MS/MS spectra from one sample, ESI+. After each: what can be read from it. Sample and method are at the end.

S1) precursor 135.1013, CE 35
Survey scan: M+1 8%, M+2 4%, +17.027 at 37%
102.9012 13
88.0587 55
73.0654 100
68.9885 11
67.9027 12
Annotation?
Composition C6H15O3+; not identified further. Retention time: 953 s.
Peaks:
- 73.0654 C4H9O+ loss of C2H6O2

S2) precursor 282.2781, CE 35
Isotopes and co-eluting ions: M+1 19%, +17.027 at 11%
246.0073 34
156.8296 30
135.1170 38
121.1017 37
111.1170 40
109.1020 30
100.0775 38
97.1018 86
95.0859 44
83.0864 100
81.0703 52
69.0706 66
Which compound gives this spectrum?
Composition C18H36NO+; not identified further. Likely class: Fatty Acyls. Retention time: 893 s.
Peaks:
- 69.0706 C5H9+
- 81.0703 C6H9+
- 83.0864 C6H11+
- 95.0859 C7H11+
- 97.1018 C7H13+
- 109.1020 C8H13+
- 111.1170 C8H15+
- 121.1017 C9H13+
- 135.1170 C10H15+

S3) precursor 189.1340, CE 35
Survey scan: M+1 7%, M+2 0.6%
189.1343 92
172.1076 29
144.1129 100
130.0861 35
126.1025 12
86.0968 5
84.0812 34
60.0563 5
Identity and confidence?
C7H16N4O2, seen as [M+H]+. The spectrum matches Homoarginine, N=C(N)NCCCCC(N)C(=O)O (MSI level 2). Class: Carboxylic acids and derivatives. Retention time: 773 s.
Peaks:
- 84.0812 C5H10N+
- 86.0968 C5H12N+
- 126.1025 C6H12N3+ loss of CH5NO2
- 130.0861 C6H12NO2+ loss of CH5N3
- 144.1129 C6H14N3O+ loss of CH3NO
- 172.1076 C7H14N3O2+ loss of NH3
- 189.1343 C7H17N4O2+ precursor

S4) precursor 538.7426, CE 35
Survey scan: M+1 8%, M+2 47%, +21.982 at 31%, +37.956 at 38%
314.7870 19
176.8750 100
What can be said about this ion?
No annotation. Retention time: 1039 s.

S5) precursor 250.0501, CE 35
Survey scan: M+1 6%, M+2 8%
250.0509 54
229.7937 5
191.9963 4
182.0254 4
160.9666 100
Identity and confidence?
Composition C7H17KNO4S+; not identified further. Another ion of the same compound would help confirm this. Retention time: 1046 s.
Peaks:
- 160.9666 C3H6KO3S+ loss of C4H11NO
- 250.0509 C7H17KNO4S+ precursor

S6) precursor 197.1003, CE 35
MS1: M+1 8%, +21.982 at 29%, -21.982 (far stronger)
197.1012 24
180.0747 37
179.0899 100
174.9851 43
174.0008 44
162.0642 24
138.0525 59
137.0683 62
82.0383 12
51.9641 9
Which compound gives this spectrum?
C6H14N4O2, [M+Na]+: Arginine or an isomer (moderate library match). N=C(N)NCCCC(N)C(=O)O. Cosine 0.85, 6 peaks. Retention time: 770 s.
Peaks:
- 137.0683 C5H10N2NaO+ loss of CH4N2O
- 138.0525 C5H9NNaO2+ loss of CH5N3
- 179.0899 C6H12N4NaO+ loss of H2O
- 180.0747 C6H11N3NaO2+ loss of NH3
- 197.1012 C6H14N4NaO2+ precursor

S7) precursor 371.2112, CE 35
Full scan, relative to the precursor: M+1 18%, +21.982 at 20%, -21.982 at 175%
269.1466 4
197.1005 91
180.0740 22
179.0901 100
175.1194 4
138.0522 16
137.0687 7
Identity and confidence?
Composition C12H28N8NaO4+; not identified further. Likely class: Carboxylic acids and derivatives. Retention time: 760 s.
Peaks:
- 137.0687 C5H10N2NaO+

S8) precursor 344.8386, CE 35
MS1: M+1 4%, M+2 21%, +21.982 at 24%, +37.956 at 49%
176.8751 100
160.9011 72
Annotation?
Unknown. Retention time: 1029 s.

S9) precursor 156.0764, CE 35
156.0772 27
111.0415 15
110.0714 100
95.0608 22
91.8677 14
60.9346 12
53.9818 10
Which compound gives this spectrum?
C6H10N3O2+; most likely C6H9N3O2 as [M+H]+. No structure assigned. Retention time: 956 s.
Possible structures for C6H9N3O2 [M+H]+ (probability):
- histidine, NC(Cc1c[nH]cn1)C(=O)O: 48%
- 2-amino-1,3-diazabicyclo[3.2.0]hept-2-ene-7-carboxylic acid, NC1=NCC2CC(C(=O)O)N12: 6%
- Cc1ncc(N)n1CC(=O)O (in silico): 4%
- not listed: 42%
Peaks:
- 95.0608 C5H7N2+ loss of CH3NO2
- 110.0714 C5H8N3+ loss of CH2O2
- 156.0772 C6H10N3O2+ precursor

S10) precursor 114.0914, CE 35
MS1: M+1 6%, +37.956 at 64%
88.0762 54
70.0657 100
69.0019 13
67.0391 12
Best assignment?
Composition C6H12NO+; not identified further. Retention time: 740 s.
Possible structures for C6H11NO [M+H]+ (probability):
- 2,4,5-trimethyl-2,5-dihydro-1,3-oxazole, CC1=NC(C)OC1C: 31%
- not listed: 69%
Peaks:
- 70.0657 C4H8N+ loss of C2H4O
- 88.0762 C4H10NO+ loss of C2H2

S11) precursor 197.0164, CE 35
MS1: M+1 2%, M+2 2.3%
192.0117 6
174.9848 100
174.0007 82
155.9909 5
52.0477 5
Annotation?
No confident match or formula. Retention time: 928 s.

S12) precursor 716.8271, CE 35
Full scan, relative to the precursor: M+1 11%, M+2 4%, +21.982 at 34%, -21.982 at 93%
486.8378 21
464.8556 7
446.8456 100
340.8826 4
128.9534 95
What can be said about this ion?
Unknown. Retention time: 994 s.

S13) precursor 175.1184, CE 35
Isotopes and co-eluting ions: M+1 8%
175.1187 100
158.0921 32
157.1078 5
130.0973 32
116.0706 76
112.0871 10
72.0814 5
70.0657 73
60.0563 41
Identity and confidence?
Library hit: Arginine; C6H14N4O2; [M+H]+; N=C(N)NCCCC(N)C(=O)O. Retention time: 757 s.
Peaks:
- 70.0657 C4H8N+
- 72.0814 C4H10N+
- 112.0871 C5H10N3+ loss of CH5NO2
- 116.0706 C5H10NO2+ loss of CH5N3
- 130.0973 C5H12N3O+ loss of CH3NO
- 157.1078 C6H13N4O+ loss of H2O
- 158.0921 C6H12N3O2+ loss of NH3
- 175.1187 C6H15N4O2+ precursor

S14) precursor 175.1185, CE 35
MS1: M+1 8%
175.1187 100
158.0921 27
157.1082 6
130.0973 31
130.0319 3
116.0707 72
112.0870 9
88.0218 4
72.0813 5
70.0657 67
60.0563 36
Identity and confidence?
[M+H]+, C6H14N4O2, N=C(N)NCCCC(N)C(=O)O, Arginine [level 2]. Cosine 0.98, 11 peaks. Retention time: 780 s.
Peaks:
- 70.0657 C4H8N+
- 72.0813 C4H10N+
- 112.0870 C5H10N3+ loss of CH5NO2
- 116.0707 C5H10NO2+ loss of CH5N3
- 130.0973 C5H12N3O+ loss of CH3NO
- 157.1082 C6H13N4O+ loss of H2O
- 158.0921 C6H12N3O2+ loss of NH3
- 175.1187 C6H15N4O2+ precursor

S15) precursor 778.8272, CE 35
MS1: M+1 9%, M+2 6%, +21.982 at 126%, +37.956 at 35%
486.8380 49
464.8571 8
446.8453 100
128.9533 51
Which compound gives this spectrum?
No annotation. Retention time: 1007 s.

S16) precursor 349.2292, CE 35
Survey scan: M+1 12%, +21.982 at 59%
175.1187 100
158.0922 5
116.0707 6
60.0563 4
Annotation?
Composition C12H29N8O4+; not identified further. Likely class: Carboxylic acids and derivatives. Retention time: 757 s.
Peaks:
- 116.0707 C5H10NO2+
- 158.0922 C6H12N3O2+
- 175.1187 C6H15N4O2+

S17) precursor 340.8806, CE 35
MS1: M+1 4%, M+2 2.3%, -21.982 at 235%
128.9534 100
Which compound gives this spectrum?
No annotation. Retention time: 1010 s.

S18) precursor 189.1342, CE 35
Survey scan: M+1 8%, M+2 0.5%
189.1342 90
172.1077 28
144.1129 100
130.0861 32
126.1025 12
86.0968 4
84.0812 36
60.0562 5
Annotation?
[M+H]+ of Homoarginine (C7H16N4O2); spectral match. N=C(N)NCCCCC(N)C(=O)O. Retention time: 797 s.
Peaks:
- 84.0812 C5H10N+
- 86.0968 C5H12N+
- 126.1025 C6H12N3+ loss of CH5NO2
- 130.0861 C6H12NO2+ loss of CH5N3
- 144.1129 C6H14N3O+ loss of CH3NO
- 172.1077 C7H14N3O2+ loss of NH3
- 189.1342 C7H17N4O2+ precursor

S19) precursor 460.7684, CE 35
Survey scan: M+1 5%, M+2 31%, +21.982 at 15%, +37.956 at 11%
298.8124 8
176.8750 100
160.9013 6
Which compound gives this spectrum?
Unassigned. Retention time: 1029 s.

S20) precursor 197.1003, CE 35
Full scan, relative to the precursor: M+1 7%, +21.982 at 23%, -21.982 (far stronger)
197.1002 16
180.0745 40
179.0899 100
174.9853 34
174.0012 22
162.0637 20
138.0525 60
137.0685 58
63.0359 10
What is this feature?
Putatively Arginine (C6H14N4O2, [M+Na]+): N=C(N)NCCCC(N)C(=O)O. Belongs to Organic acids and derivatives / Carboxylic acids and derivatives. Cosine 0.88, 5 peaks. Retention time: 747 s.
Peaks:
- 137.0685 C5H10N2NaO+ loss of CH4N2O
- 138.0525 C5H9NNaO2+ loss of CH5N3
- 179.0899 C6H12N4NaO+ loss of H2O
- 180.0745 C6H11N3NaO2+ loss of NH3
- 197.1002 C6H14N4NaO2+ precursor

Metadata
Source: Mus musculus
Acquired on: Thermo Q Exactive Orbitrap
Sample: genotype: Akita diabetic dam; material: maternal serum; time: embryonic day 18; health: diabetic pregnancy (hyperglycemic); treatment: 13C-glucose infusion of dam for 3 hours
Study: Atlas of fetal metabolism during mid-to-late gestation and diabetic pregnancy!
